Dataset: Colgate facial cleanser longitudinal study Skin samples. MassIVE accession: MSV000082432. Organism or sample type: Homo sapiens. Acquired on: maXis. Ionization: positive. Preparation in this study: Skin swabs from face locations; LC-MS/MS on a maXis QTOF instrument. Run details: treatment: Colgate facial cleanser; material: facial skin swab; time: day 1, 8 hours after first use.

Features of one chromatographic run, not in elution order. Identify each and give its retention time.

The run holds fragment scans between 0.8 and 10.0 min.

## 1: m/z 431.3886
413.378:1000 C29H49O+ (loss of H2O) / 395.368:297 C29H47+ (loss of 2 H2O) / 414.381:293 / 385.388:167 / 159.122:166 / 429.325:150 / 124.121:142 / 137.133:128 C10H17+ / 91.057:126 / 201.159:124 / 217.148:124 / 245.197:118 / 301.253:115 C21H33O+ (loss of C8H18O) / 141.123:113 / 172.122:112 / 173.132:112 C13H17+ / 161.134:105 C12H17+ / 242.190:105 / 111.116:104 C8H15+ / 368.336:102 / 313.210:99 / 162.135:97
## 2: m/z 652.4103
652.410:1000 C28H62NO15+ (precursor) / 133.084:171 C6H13O3+ / 635.383:132 C28H59O15+ (loss of NH3) / 177.113:101 C8H17O4+ / 649.372:73 / 89.061:50 C4H9O2+ / 636.380:45 C27H58NO15+ (loss of CH4) / 181.051:42 C9H9O4+ / 309.161:40 C24H21+ / 637.402:35 / 103.038:30 C4H7O3+ / 279.122:28 C15H19O5+ / 173.060:27 C11H9O2+ / 233.063:26 C9H13O7+ / 291.154:24 / 505.332:24 / 194.075:24 / 281.096:23 / 405.203:23 / 635.437:23 / 369.226:23 / 87.043:22 C4H7O2+
## 3: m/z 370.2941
280.262:1000 C18H34NO+ (loss of C3H6O3) / 268.262:988 C17H34NO+ (loss of C4H6O3) / 370.293:857 C21H40NO4+ (precursor) / 132.065:744 C5H10NO3+ / 352.281:254 C21H38NO3+ (loss of H2O) / 263.238:207 C18H31O+ (loss of C3H9NO3) / 93.071:203 / 235.132:197 / 264.240:189 / 281.267:167 / 175.108:161 / 183.141:127 / 298.278:123 / 191.153:117 / 268.329:115 / 166.120:113 / 179.031:113 / 337.774:113 / 167.145:107 / 262.263:107 / 101.063:101 / 240.176:101
## 4: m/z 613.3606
227.126:1000 C13H17F2O+ / 387.238:570 / 369.238:451 C25H31F2+ / 595.347:442 C39H45F2N2O+ (loss of H2O) / 95.049:409 / 319.224:400 C21H29F2+ / 425.250:327 C30H33O2+ (loss of C9H14F2N2) / 321.145:315 C22H19F2+ / 320.218:309 C20H28F2N+ / 83.052:300 / 193.158:276 C13H21O+ / 611.333:267 / 611.363:251 / 121.064:242 C8H9O+ / 300.290:233 C18H38NO2+ / 281.131:230 / 327.121:227 C20H17F2O2+ / 610.331:227 / 347.185:224 / 267.081:221 / 252.047:218 / 151.112:215
## 5: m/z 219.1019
219.101:1000 C13H15O3+ (precursor) / 189.091:185 C12H13O2+ (loss of CH2O) / 174.067:76 / 201.090:68 C13H13O2+ (loss of H2O) / 188.082:52 / 175.073:49 / 143.089:39 / 183.092:32 / 158.078:31 / 186.072:31 / 159.082:30 / 183.114:29 / 161.059:28 C10H9O2+ (loss of C3H6O) / 157.065:27 C11H9O+ (loss of C2H6O2) / 105.030:22 / 178.994:22 / 141.068:22 / 156.055:20 / 191.109:20 / 146.033:19 / 173.103:16 / 202.090:13
## 6: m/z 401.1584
401.156:1000 C22H25O7+ (precursor) / 383.148:735 C22H23O6+ (loss of H2O) / 167.069:608 C9H11O3+ / 217.087:577 C13H13O3+ (loss of C9H12O4) / 247.097:540 C14H15O4+ (loss of C8H10O3) / 315.082:307 / 330.105:277 / 331.118:274 C18H19O6+ (loss of C4H6O) / 219.098:244 / 384.147:242 / 205.086:223 C12H13O3+ (loss of C10H12O4) / 371.142:215 / 277.084:176 / 351.124:162 C21H19O5+ (loss of CH6O2) / 399.194:141 / 249.091:137 C17H13O2+ (loss of C5H12O5) / 159.081:128 C11H11O+ / 263.106:124 C18H15O2+ (loss of C4H10O5) / 327.087:124 C18H15O6+ (loss of C4H10O) / 291.096:123 / 218.092:111 / 339.130:106
## 7: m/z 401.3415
401.337:1000 C27H45O2+ (precursor) / 383.328:741 C27H43O+ (loss of H2O) / 107.084:399 C8H11+ / 135.119:399 / 217.197:354 C16H25+ (loss of C11H20O2) / 199.148:322 C15H19+ / 179.146:298 / 147.115:280 C11H15+ / 277.253:253 C19H33O+ (loss of C8H12O) / 109.102:238 C8H13+ / 183.090:229 / 227.179:229 C17H23+ (loss of C10H22O2) / 105.070:226 C8H9+ / 399.362:220 / 175.147:208 C13H19+ / 192.144:196 / 95.085:193 C7H11+ / 233.197:193 / 265.143:182 / 191.178:179 C14H23+ / 399.194:179 / 231.210:167 C17H27+ (loss of C10H18O2)
## 8: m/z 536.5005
282.278:1000 C18H36NO+ / 264.266:707 C18H34N+ / 518.498:601 / 262.250:478 C18H32N+ / 255.231:373 C16H31O2+ / 500.489:329 / 519.490:312 / 534.535:272 / 280.259:226 / 263.253:216 / 520.487:209 / 113.060:199 C6H9O2+ / 265.271:192 / 299.306:178 / 225.157:176 / 167.138:166 / 133.096:156 / 501.501:156 / 536.502:154 C34H66NO3+ (precursor) / 124.086:149 / 183.172:142 / 223.083:142

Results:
1 (431.3886): The ion is C29H51O2+. Retention time: 7.9 min.
2 (652.4103): The ion is C28H62NO15+. Estimated probability 0.93. Retention time: 3.0 min.
3 (370.2941): The ion is C21H40NO4+. Estimated probability 0.95. Retention time: 5.4 min.
4 (613.3606): Best formula C39H46F2N2O2 as [M+H]+; not identified further. Retention time: 5.5 min.
5 (219.1019): The ion is C13H15O3+. Estimated probability 0.97. Retention time: 2.7 min.
Chance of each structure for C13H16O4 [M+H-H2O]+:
  CC(=O)c1ccc2c(c1)C(O)C(C(C)(C)O)O2 (12%)
  none of these (88%)
6 (401.1584): The ion is C22H25O7+. Class: Furanoid lignans. Retention time: 3.1 min.
Chance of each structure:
  syringaresinol, COc1cc(C2OCC3C(c4cc(OC)c(O)c(OC)c4)OCC23)cc(OC)c1O as [M+H-H2O]+ (30%)
  Italipyrone, C=C(C)C1Cc2c(O)c(C(C)=O)c(O)c(Cc3c(O)c(C)c(CC)oc3=O)c2O1 as [M+H]+ (3%)
  none of these (67%)
7 (401.3415): The ion is C27H45O2+. Class: Steroids and steroid derivatives. Estimated probability 0.99. Retention time: 8.2 min.
Chance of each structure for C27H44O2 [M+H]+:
  alfacalcidol, C=C1C(=CC=C2CCCC3(C)C2CCC3C(C)CCCC(C)C)CC(O)CC1O (24%)
  none of these (76%)
8 (536.5005): Level 3: Cer 34:2;O2 | C34H65NO3 | [M+H]+. Retention time: 9.6 min.
